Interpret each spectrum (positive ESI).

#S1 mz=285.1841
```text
81.070 = 0.212 [C6H9+]
89.060 = 0.139
95.085 = 0.240 [C7H11+ loss of C12H14O2]
107.085 = 0.187 [C8H11+ loss of C11H14O2]
109.101 = 0.508 [C8H13+ loss of C11H12O2]
121.101 = 0.132 [C9H13+ loss of C10H12O2]
123.044 = 0.801 [C7H7O2+ loss of C12H18]
123.117 = 0.356 [C9H15+ loss of C10H10O2]
137.060 = 0.312 [C8H9O2+ loss of C11H16]
149.132 = 0.194 [C11H17+ loss of C8H8O2]
161.060 = 0.414 [C10H9O2+ loss of C9H16]
163.075 = 0.191 [C10H11O2+ loss of C9H14]
163.148 = 0.201 [C12H19+ loss of C7H6O2]
175.075 = 0.469 [C11H11O2+ loss of C8H14]
189.091 = 0.273 [C12H13O2+ loss of C7H12]
215.107 = 0.145 [C14H15O2+ loss of C5H10]
229.122 = 0.126 [C15H17O2+ loss of C4H8]
285.184 = 1.000 [C19H25O2+ (precursor)]
```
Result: Ion formula C19H25O2+; adduct and structure open. Eluted at 240 s.

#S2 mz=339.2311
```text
81.070 = 0.169 [C6H9+]
95.086 = 0.281 [C7H11+]
107.085 = 0.132 [C8H11+]
109.101 = 0.260 [C8H13+]
119.086 = 0.135 [C9H11+]
123.044 = 1.000 [C7H7O2+]
123.117 = 0.160 [C9H15+]
137.060 = 0.175 [C8H9O2+]
149.060 = 0.345 [C9H9O2+ loss of C14H22]
149.132 = 0.159 [C11H17+ loss of C12H14O2]
161.060 = 0.184 [C10H9O2+ loss of C13H22]
163.075 = 0.498 [C10H11O2+ loss of C13H20]
163.148 = 0.166 [C12H19+ loss of C11H12O2]
175.148 = 0.151 [C13H19+ loss of C10H12O2]
177.091 = 0.212 [C11H13O2+ loss of C12H18]
215.107 = 0.235 [C14H15O2+ loss of C9H16]
229.122 = 0.171 [C15H17O2+ loss of C8H14]
339.232 = 0.822 [C23H31O2+ (precursor)]
```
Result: Ion formula probably C23H31O2+. Eluted at 241 s.

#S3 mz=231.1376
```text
55.055 = 0.133 [C4H7+ loss of C11H12O2]
69.070 = 0.146 [C5H9+ loss of C10H10O2]
83.086 = 0.052 [C6H11+ loss of C9H8O2]
95.086 = 0.174 [C7H11+ loss of C8H8O2]
97.101 = 0.788 [C7H13+ loss of C8H6O2]
107.085 = 0.056 [C8H11+ loss of C7H8O2]
109.101 = 0.277 [C8H13+ loss of C7H6O2]
121.065 = 0.064 [C8H9O+ loss of C7H10O]
121.101 = 0.083 [C9H13+ loss of C6H6O2]
123.044 = 1.000 [C7H7O2+ loss of C8H12]
135.044 = 0.084 [C8H7O2+ loss of C7H12]
137.059 = 0.050 [C8H9O2+ loss of C7H10]
147.044 = 0.165 [C9H7O2+ loss of C6H12]
149.060 = 0.505 [C9H9O2+ loss of C6H10]
161.060 = 0.484 [C10H9O2+ loss of C5H10]
175.075 = 0.709 [C11H11O2+ loss of C4H8]
189.091 = 0.075 [C12H13O2+ loss of C3H6]
231.139 = 0.561 [C15H19O2+ (precursor)]
```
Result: Ion formula C15H19O2+; adduct and structure open. Eluted at 242 s.

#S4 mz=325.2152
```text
81.070 = 1.000 [C6H9+]
93.070 = 0.176 [C7H9+]
95.085 = 0.249 [C7H11+]
105.070 = 0.174 [C8H9+]
107.085 = 0.176 [C8H11+]
109.101 = 0.201 [C8H13+]
119.085 = 0.156 [C9H11+]
121.101 = 0.544 [C9H13+]
123.044 = 0.901 [C7H7O2+]
137.060 = 0.166 [C8H9O2+ loss of C14H20]
147.117 = 0.415 [C11H15+ loss of C11H14O2]
149.060 = 0.151 [C9H9O2+ loss of C13H20]
161.060 = 0.284 [C10H9O2+ loss of C12H20]
161.132 = 0.193 [C12H17+ loss of C10H12O2]
163.075 = 0.393 [C10H11O2+ loss of C12H18]
189.091 = 0.218 [C12H13O2+ loss of C10H16]
215.107 = 0.386 [C14H15O2+ loss of C8H14]
325.216 = 0.460 [C22H29O2+ (precursor)]
```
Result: Ion formula probably C22H29O2+. Eluted at 242 s.

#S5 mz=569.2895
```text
81.070 = 0.024
95.086 = 0.068 [C7H11+]
98.984 = 0.049
107.086 = 0.022
109.101 = 0.060 [C8H13+]
123.044 = 0.101 [C7H7O2+]
149.132 = 0.052 [C11H17+]
163.076 = 0.022
163.148 = 0.105 [C12H19+]
175.075 = 0.021
189.091 = 0.047 [C12H13O2+]
191.180 = 0.073 [C14H23+]
471.324 = 1.000 [C31H44NaO2+ loss of H2O4S]
472.326 = 0.154
489.334 = 0.488 [C31H46NaO3+ loss of SO3]
490.335 = 0.086
```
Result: Ion C31H46NaO6S+, likely [M+Na]+ of C31H46O6S; structure open. Eluted at 244 s.

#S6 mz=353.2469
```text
81.070 = 0.132 [C6H9+]
95.085 = 0.300 [C7H11+]
107.085 = 0.149 [C8H11+]
109.101 = 0.437 [C8H13+]
119.086 = 0.110 [C9H11+]
121.101 = 0.189 [C9H13+]
123.044 = 1.000 [C7H7O2+]
123.117 = 0.155 [C9H15+]
147.044 = 0.091 [C9H7O2+]
149.060 = 0.101 [C9H9O2+]
149.132 = 0.114 [C11H17+]
161.060 = 0.168 [C10H9O2+ loss of C14H24]
163.075 = 0.138 [C10H11O2+ loss of C14H22]
163.148 = 0.105 [C12H19+ loss of C12H14O2]
175.148 = 0.115 [C13H19+ loss of C11H14O2]
189.091 = 0.152 [C12H13O2+ loss of C12H20]
231.210 = 0.198
353.247 = 0.458 [C24H33O2+ (precursor)]
```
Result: Level 3: related to the [M+H]+ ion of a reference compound, CC(C)=CCCC(C)=CCCC(C)=CCC=C(C)CCc1cc(O)ccc1O, with -C2H6 (-30.0470 Da). Formula C24H32O2, [M+H]+. Treat the relationship as a lead only. Eluted at 244 s.

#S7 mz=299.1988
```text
81.070 = 0.208 [C6H9+]
87.044 = 0.421 [C4H7O2+]
89.060 = 0.450
95.085 = 0.313 [C7H11+]
109.101 = 0.418 [C8H13+ loss of C12H14O2]
121.101 = 0.301 [C9H13+ loss of C11H14O2]
123.044 = 0.974 [C7H7O2+ loss of C13H20]
123.117 = 0.205 [C9H15+ loss of C11H12O2]
133.086 = 0.250
137.060 = 0.342 [C8H9O2+ loss of C12H18]
161.060 = 0.223 [C10H9O2+ loss of C10H18]
163.075 = 0.224 [C10H11O2+ loss of C10H16]
163.148 = 0.184 [C12H19+ loss of C8H8O2]
175.075 = 0.237 [C11H11O2+ loss of C9H16]
189.091 = 0.520 [C12H13O2+ loss of C8H14]
203.106 = 0.235 [C13H15O2+ loss of C7H12]
243.138 = 0.209 [C16H19O2+ loss of C4H8]
299.200 = 1.000 [C20H27O2+ (precursor)]
```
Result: Ion formula C20H27O2+; adduct and structure open. Eluted at 244 s.

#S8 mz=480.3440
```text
60.081 = 0.036
86.096 = 0.115 [C5H12N+]
104.107 = 1.000 [C5H14NO+]
105.110 = 0.024
125.000 = 0.062 [C2H6O4P+]
184.073 = 0.136 [C5H15NO4P+]
480.345 = 0.135 [C24H51NO6P+ (precursor)]
```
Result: Ion formula C24H51NO6P+; adduct and structure open. Likely class: Glycerophospholipids. Eluted at 245 s.

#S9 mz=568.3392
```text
60.081 = 0.067 [C3H10N+]
86.096 = 0.234 [C5H12N+]
104.107 = 0.905 [C5H14NO+]
125.000 = 0.088 [C2H6O4P+]
184.073 = 1.000 [C5H15NO4P+]
471.323 = 0.043 [C26H48O5P+ loss of C4H3NO2]
489.333 = 0.021
550.330 = 0.032
568.339 = 0.075 [C30H51NO7P+ (precursor)]
```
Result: lysophosphatidylcholine; LPC 22:6; C30H50NO7P; [M+H]+. Eluted at 249 s.

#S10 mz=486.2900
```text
81.070 = 0.625 [C6H9+]
93.070 = 0.179 [C7H9+]
95.085 = 1.000 [C7H11+]
107.085 = 0.308 [C8H11+]
109.101 = 0.720 [C8H13+]
121.101 = 0.377 [C9H13+]
123.044 = 0.208 [C7H7O2+]
123.117 = 0.665 [C9H15+]
135.117 = 0.315 [C10H15+]
137.132 = 0.730 [C10H17+]
149.132 = 0.338 [C11H17+]
163.075 = 0.243 [C10H11O2+]
163.148 = 0.371 [C12H19+]
191.179 = 0.938 [C14H23+]
192.183 = 0.416
371.295 = 0.537
389.305 = 0.387 [C25H41O3+ loss of H3NO3S]
469.262 = 0.547 [C25H41O6S+ loss of NH3]
```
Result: Ion C25H44NO6S+, likely [M+NH4]+ of C25H40O6S; structure open. Eluted at 249 s.
Possible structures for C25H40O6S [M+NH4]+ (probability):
- halisulfate 9, CC1CCC2C(=CCCC2(C)C)C1(C)CCC(CCCC1=CC(=O)OC1)COS(=O)(=O)O 0.07
- CC1CCC2C(=CCCC2(C)C)C1(C)CCC(CCCC1=CCOC1=O)COS(=O)(=O)O 0.05
- other 0.88

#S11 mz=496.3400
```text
60.081 = 0.039
86.096 = 0.161 [C5H12N+]
95.085 = 0.045 [C7H11+]
104.107 = 0.798 [C5H14NO+]
109.101 = 0.036
121.101 = 0.023
125.000 = 0.056 [C2H6O4P+]
135.117 = 0.026
149.133 = 0.025
153.055 = 0.059 [C8H9O3+]
163.148 = 0.046 [C12H19+]
184.073 = 1.000 [C5H15NO4P+]
185.077 = 0.021
191.179 = 0.185 [C14H23+]
313.273 = 0.025
478.330 = 0.046 [C24H49NO6P+ loss of H2O]
496.339 = 0.156 [C24H51NO7P+ (precursor)]
```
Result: LPC 16:0, C24H50NO7P, [M+H]+; lysophosphatidylcholine by its class-specific fragments. The spectrum gives chain length, not branching or attachment site. Eluted at 250 s.

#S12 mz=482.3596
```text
57.070 = 0.064 [C4H9+]
60.081 = 0.091 [C3H10N+]
71.086 = 0.063 [C5H11+]
81.070 = 0.043
85.101 = 0.048 [C6H13+]
86.096 = 0.447 [C5H12N+]
95.086 = 0.085
104.107 = 1.000 [C5H14NO+]
109.101 = 0.074
125.000 = 0.228 [C2H6O4P+]
135.117 = 0.050
137.060 = 0.040
149.133 = 0.053
163.148 = 0.088
184.073 = 0.674 [C5H15NO4P+]
191.179 = 0.319
192.183 = 0.074
482.360 = 0.892 [C24H53NO6P+ (precursor)]
```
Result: Tentative: LPC O-16:0 (C24H52NO6P, [M+H]+). Eluted at 250 s.

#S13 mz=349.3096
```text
81.070 = 0.163 [C6H9+]
93.070 = 0.101 [C7H9+]
95.085 = 0.347 [C7H11+]
107.085 = 0.152 [C8H11+]
109.101 = 0.362 [C8H13+]
121.101 = 0.359 [C9H13+]
123.117 = 0.132 [C9H15+]
125.096 = 0.100 [C8H13O+]
135.117 = 0.230 [C10H15+]
139.112 = 0.099 [C9H15O+]
149.132 = 0.685 [C11H17+]
163.148 = 1.000 [C12H19+ loss of C11H22O2]
177.164 = 0.105 [C13H21+ loss of C10H20O2]
191.179 = 0.609 [C14H23+ loss of C9H18O2]
205.195 = 0.130 [C15H25+ loss of C8H16O2]
331.299 = 0.713 [C23H39O+ loss of H2O]
332.302 = 0.109
349.310 = 0.125 [C23H41O2+ (precursor)]
```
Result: Ion formula C23H41O2+; adduct and structure open. Eluted at 252 s.

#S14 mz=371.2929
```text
69.070 = 0.030 [C5H9+]
73.029 = 0.046 [C3H5O2+]
81.070 = 0.100 [C6H9+]
85.028 = 0.054 [C4H5O2+]
89.060 = 0.263
93.070 = 0.033 [C7H9+]
95.085 = 0.169 [C7H11+]
107.085 = 0.065 [C8H11+]
109.101 = 0.130 [C8H13+]
121.101 = 0.061 [C9H13+]
123.117 = 0.073 [C9H15+]
133.086 = 0.129
135.117 = 0.050 [C10H15+]
137.132 = 0.057 [C10H17+]
149.133 = 0.058 [C11H17+]
163.148 = 0.050 [C12H19+]
177.112 = 0.034
371.292 = 1.000 [C25H39O2+ (precursor)]
```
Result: Ion formula C25H39O2+; adduct and structure open. Likely class: Steroids and steroid derivatives. May be an in-source fragment of S10. Eluted at 252 s.

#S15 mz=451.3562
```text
69.070 = 0.062 [C5H9+]
81.070 = 0.094 [C6H9+]
93.070 = 0.055 [C7H9+]
95.085 = 0.143 [C7H11+]
107.085 = 0.141 [C8H11+]
109.101 = 0.122 [C8H13+]
121.101 = 0.105 [C9H13+]
123.044 = 0.359 [C7H7O2+]
123.117 = 0.065 [C9H15+]
135.117 = 0.088 [C10H15+]
149.060 = 0.050 [C9H9O2+]
149.132 = 0.333 [C11H17+]
163.075 = 0.105 [C10H11O2+]
163.148 = 1.000 [C12H19+]
164.151 = 0.072
177.164 = 0.061 [C13H21+]
191.179 = 0.102 [C14H23+]
451.357 = 0.175 [C31H47O2+ (precursor)]
```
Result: Ion formula C31H47O2+; adduct and structure open. Likely class: Prenol lipids. Eluted at 253 s.

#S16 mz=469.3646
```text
81.070 = 0.159 [C6H9+]
95.085 = 0.285 [C7H11+]
107.085 = 0.137 [C8H11+]
109.101 = 0.297 [C8H13+]
121.101 = 0.146 [C9H13+]
123.044 = 0.596 [C7H7O2+]
123.117 = 0.185 [C9H15+]
135.117 = 0.162 [C10H15+]
149.060 = 0.126 [C9H9O2+]
149.132 = 0.457 [C11H17+]
163.075 = 0.260 [C10H11O2+]
163.148 = 1.000 [C12H19+]
177.091 = 0.099 [C11H13O2+]
177.164 = 0.098 [C13H21+]
191.179 = 0.627 [C14H23+]
192.183 = 0.142
205.195 = 0.091 [C15H25+]
451.357 = 0.302 [C31H47O2+ loss of H2O]
```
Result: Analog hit: Allobetulin | CC1(C)CCC23CCC4(C)C(CCC5C6(C)CCC(O)C(C)(C)C6CCC54C)C2C1OC3 | [M+H-H2O]+ | delta +43.9898 | +CO2. That gives C31H49O3+. The scaffold is a hypothesis. Eluted at 254 s.

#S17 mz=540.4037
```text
81.070 = 0.078 [C6H9+]
95.085 = 0.163 [C7H11+]
109.101 = 0.097 [C8H13+]
121.101 = 0.080 [C9H13+]
135.117 = 0.126 [C10H15+]
149.132 = 0.086 [C11H17+]
163.148 = 0.070 [C12H19+]
166.086 = 0.062 [C9H12NO2+]
178.086 = 0.672 [C10H12NO2+]
182.081 = 0.070 [C9H12NO3+]
191.179 = 1.000 [C14H23+]
192.183 = 0.077
194.081 = 0.102 [C10H12NO3+]
218.118 = 0.106 [C13H16NO2+]
316.191 = 0.074 [C19H26NO3+]
522.394 = 0.462 [C34H52NO3+ loss of H2O]
523.397 = 0.095
540.405 = 0.069 [C34H54NO4+ (precursor)]
```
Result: Formula only (level 4): ion C34H54NO4+; adduct uncertain. Eluted at 255 s.

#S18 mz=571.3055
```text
86.096 = 0.043
95.085 = 0.031
104.107 = 0.168
109.101 = 0.032
123.044 = 0.037
137.060 = 0.027
149.132 = 0.021
163.148 = 0.074 [C12H19+]
184.073 = 0.174 [C9H12O4+•]
191.179 = 0.068 [C14H23+]
224.092 = 0.033
473.339 = 1.000 [C31H46NaO2+ loss of H2O4S]
474.342 = 0.156
491.349 = 0.342 [C31H48NaO3+ loss of SO3]
492.353 = 0.058
```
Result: Ion C31H48NaO6S+, likely [M+Na]+ of C31H48O6S; structure open. Eluted at 256 s.
Possible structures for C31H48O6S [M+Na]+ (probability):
- halisulfate 1, CC(=CCc1cc(O)ccc1O)CCCC(C)C(CC1C(C)=CCC2C(C)(C)CCCC12C)OS(=O)(=O)O 0.19
- other 0.81

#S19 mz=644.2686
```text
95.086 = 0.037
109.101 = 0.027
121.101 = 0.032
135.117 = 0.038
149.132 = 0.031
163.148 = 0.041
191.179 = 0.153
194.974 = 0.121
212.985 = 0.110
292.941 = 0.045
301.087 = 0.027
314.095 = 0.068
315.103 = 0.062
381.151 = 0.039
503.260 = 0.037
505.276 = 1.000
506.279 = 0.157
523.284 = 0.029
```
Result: Unknown. Eluted at 257 s.

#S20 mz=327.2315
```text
81.070 = 0.769 [C6H9+]
89.060 = 0.494
93.070 = 0.140 [C7H9+]
95.085 = 0.289 [C7H11+]
107.085 = 0.172 [C8H11+]
109.101 = 0.348 [C8H13+]
121.101 = 0.240 [C9H13+]
123.044 = 1.000 [C7H7O2+]
123.117 = 0.085 [C9H15+]
133.086 = 0.263
135.117 = 0.166 [C10H15+ loss of C12H16O2]
137.060 = 0.091 [C8H9O2+ loss of C14H22]
149.060 = 0.107 [C9H9O2+ loss of C13H22]
149.132 = 0.327 [C11H17+ loss of C11H14O2]
163.075 = 0.281 [C10H11O2+ loss of C12H20]
163.148 = 0.173 [C12H19+ loss of C10H12O2]
191.179 = 0.105 [C14H23+ loss of C8H8O2]
327.232 = 0.197 [C22H31O2+ (precursor)]
```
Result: Ion formula C22H31O2+; adduct and structure open. Likely class: Prenol lipids. Eluted at 258 s.

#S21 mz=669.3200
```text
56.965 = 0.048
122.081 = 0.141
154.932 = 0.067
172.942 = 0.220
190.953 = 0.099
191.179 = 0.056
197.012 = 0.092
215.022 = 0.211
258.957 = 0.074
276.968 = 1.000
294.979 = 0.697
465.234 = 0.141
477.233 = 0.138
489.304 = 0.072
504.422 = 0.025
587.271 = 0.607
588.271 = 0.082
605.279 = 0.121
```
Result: Not annotated. Eluted at 259 s.

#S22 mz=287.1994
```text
67.055 = 0.058 [C5H7+]
69.070 = 0.110 [C5H9+]
81.070 = 0.124 [C6H9+]
95.085 = 0.192 [C7H11+ loss of C12H16O2]
97.101 = 0.098 [C7H13+ loss of C12H14O2]
109.101 = 0.229 [C8H13+ loss of C11H14O2]
123.044 = 1.000 [C7H7O2+ loss of C12H20]
123.117 = 0.110 [C9H15+ loss of C10H12O2]
137.060 = 0.232 [C8H9O2+ loss of C11H18]
149.060 = 0.167 [C9H9O2+ loss of C10H18]
151.148 = 0.058 [C11H19+ loss of C8H8O2]
161.060 = 0.062 [C10H9O2+ loss of C9H18]
163.075 = 0.258 [C10H11O2+ loss of C9H16]
163.148 = 0.069 [C12H19+ loss of C7H8O2]
177.091 = 0.204 [C11H13O2+ loss of C8H14]
177.164 = 0.056 [C13H21+ loss of C6H6O2]
231.138 = 0.082 [C15H19O2+ loss of C4H8]
287.200 = 0.187 [C19H27O2+ (precursor)]
```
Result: Ion formula C19H27O2+; adduct and structure open. Eluted at 259 s.

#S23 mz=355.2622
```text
73.029 = 0.352 [C3H5O2+]
81.070 = 0.186 [C6H9+]
89.060 = 0.472
95.085 = 0.446 [C7H11+]
107.085 = 0.181 [C8H11+]
109.101 = 0.849 [C8H13+]
121.101 = 0.254 [C9H13+]
123.044 = 1.000 [C7H7O2+]
123.117 = 0.142 [C9H15+]
133.086 = 0.214
135.117 = 0.122 [C10H15+]
137.060 = 0.157 [C8H9O2+]
149.060 = 0.189 [C9H9O2+]
149.133 = 0.150 [C11H17+]
163.075 = 0.211 [C10H11O2+ loss of C14H24]
163.148 = 0.191 [C12H19+ loss of C12H16O2]
177.164 = 0.179 [C13H21+ loss of C11H14O2]
355.265 = 0.265 [C24H35O2+ (precursor)]
```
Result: Ion formula C24H35O2+; adduct and structure open. Eluted at 260 s.
Possible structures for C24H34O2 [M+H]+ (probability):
- CC(C)=CCC(C)=CCC(C)=CCCC1(C)CCc2cc(O)ccc2O1 0.23
- other 0.77

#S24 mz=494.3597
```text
60.081 = 0.038
86.097 = 0.107 [C5H12N+]
104.107 = 1.000 [C5H14NO+]
105.110 = 0.023
125.000 = 0.056 [C2H6O4P+]
184.073 = 0.121 [C5H15NO4P+]
494.360 = 0.146 [C25H53NO6P+ (precursor)]
```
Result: Lipid LPC O-17:1 (C25H52NO6P, [M+H]+); chains and positions are not fixed. Eluted at 260 s.

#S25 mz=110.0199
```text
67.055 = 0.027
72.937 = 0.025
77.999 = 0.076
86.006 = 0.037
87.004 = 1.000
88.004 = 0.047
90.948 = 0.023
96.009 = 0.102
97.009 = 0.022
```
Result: Not annotated. Eluted at 262 s.

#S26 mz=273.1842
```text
67.055 = 0.091 [C5H7+]
69.070 = 0.141 [C5H9+]
81.070 = 0.237 [C6H9+ loss of C12H16O2]
95.086 = 0.522 [C7H11+ loss of C11H14O2]
97.101 = 0.123 [C7H13+ loss of C11H12O2]
109.101 = 0.284 [C8H13+ loss of C10H12O2]
121.101 = 0.095
123.044 = 1.000 [C7H7O2+ loss of C11H18]
123.117 = 0.116 [C9H15+ loss of C9H10O2]
137.060 = 0.168 [C8H9O2+ loss of C10H16]
137.133 = 0.188 [C10H17+ loss of C8H8O2]
149.060 = 0.392 [C9H9O2+ loss of C9H16]
149.133 = 0.157
163.076 = 0.328 [C10H11O2+ loss of C8H14]
163.148 = 0.194 [C12H19+ loss of C6H6O2]
177.091 = 0.142 [C11H13O2+ loss of C7H12]
203.107 = 0.113 [C13H15O2+ loss of C5H10]
273.185 = 0.315 [C18H25O2+ (precursor)]
```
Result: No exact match. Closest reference: bakuchiol, C=CC(C)(C=Cc1ccc(O)cc1)CCC=C(C)C ([M+H]+ 257.1900), shifted by +15.9949 (+O). Ion C18H25O2+, neutral C18H24O2. Most simply an extra oxygen (hydroxylated or oxidized form), position undetermined. The formula is firmer than the structure. Eluted at 263 s.

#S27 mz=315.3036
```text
69.070 = 0.250 [C5H9+]
81.070 = 0.475 [C6H9+]
83.086 = 0.236 [C6H11+]
88.076 = 0.474
95.085 = 1.000 [C7H11+]
106.086 = 0.902
107.086 = 0.254 [C8H11+]
109.101 = 0.946 [C8H13+]
121.101 = 0.303 [C9H13+ loss of C14H26]
123.117 = 0.591 [C9H15+ loss of C14H24]
135.117 = 0.300 [C10H15+ loss of C13H24]
137.133 = 0.404 [C10H17+ loss of C13H22]
149.060 = 0.324
149.133 = 0.370 [C11H17+ loss of C12H22]
163.148 = 0.412 [C12H19+ loss of C11H20]
177.164 = 0.500 [C13H21+ loss of C10H18]
191.179 = 0.552 [C14H23+ loss of C9H16]
315.305 = 0.666 [C23H39+ (precursor)]
```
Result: Ion formula C23H39+; adduct and structure open. Eluted at 263 s.

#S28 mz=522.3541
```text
60.081 = 0.052 [C3H10N+]
81.070 = 0.022
86.096 = 0.189 [C5H12N+]
95.086 = 0.029
104.107 = 0.835 [C5H14NO+]
125.000 = 0.063 [C2H6O4P+]
178.086 = 0.033
184.073 = 1.000 [C5H15NO4P+]
191.180 = 0.032
194.027 = 0.031
194.081 = 0.030
196.097 = 0.021
504.343 = 0.043 [C26H51NO6P+ loss of H2O]
522.355 = 0.112 [C26H53NO7P+ (precursor)]
```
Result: LPC 18:1, C26H52NO7P, [M+H]+; lysophosphatidylcholine by its class-specific fragments. Eluted at 264 s.

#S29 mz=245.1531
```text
55.055 = 0.152 [C4H7+ loss of C12H14O2]
69.070 = 0.117 [C5H9+ loss of C11H12O2]
81.070 = 0.174 [C6H9+ loss of C10H12O2]
83.086 = 0.181 [C6H11+ loss of C10H10O2]
95.085 = 0.158 [C7H11+ loss of C9H10O2]
97.101 = 0.537 [C7H13+ loss of C9H8O2]
109.101 = 0.382 [C8H13+ loss of C8H8O2]
121.101 = 0.127 [C9H13+ loss of C7H8O2]
123.044 = 0.902 [C7H7O2+ loss of C9H14]
123.117 = 0.257 [C9H15+ loss of C7H6O2]
135.117 = 0.128 [C10H15+ loss of C6H6O2]
149.060 = 0.500 [C9H9O2+ loss of C7H12]
161.060 = 0.302 [C10H9O2+ loss of C6H12]
163.075 = 1.000 [C10H11O2+ loss of C6H10]
175.075 = 0.446 [C11H11O2+ loss of C5H10]
175.148 = 0.139 [C13H19+ loss of C3H2O2]
189.091 = 0.417 [C12H13O2+ loss of C4H8]
245.154 = 0.535 [C16H21O2+ (precursor)]
```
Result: Ion formula C16H21O2+; adduct and structure open. Eluted at 265 s.

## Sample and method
Source given for the study: environmental samples
Acquired on: Q Exactive
Preparation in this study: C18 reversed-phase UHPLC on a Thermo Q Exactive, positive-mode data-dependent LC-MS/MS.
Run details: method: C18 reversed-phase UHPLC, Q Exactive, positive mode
Dataset: EMP 500 Metabolomics
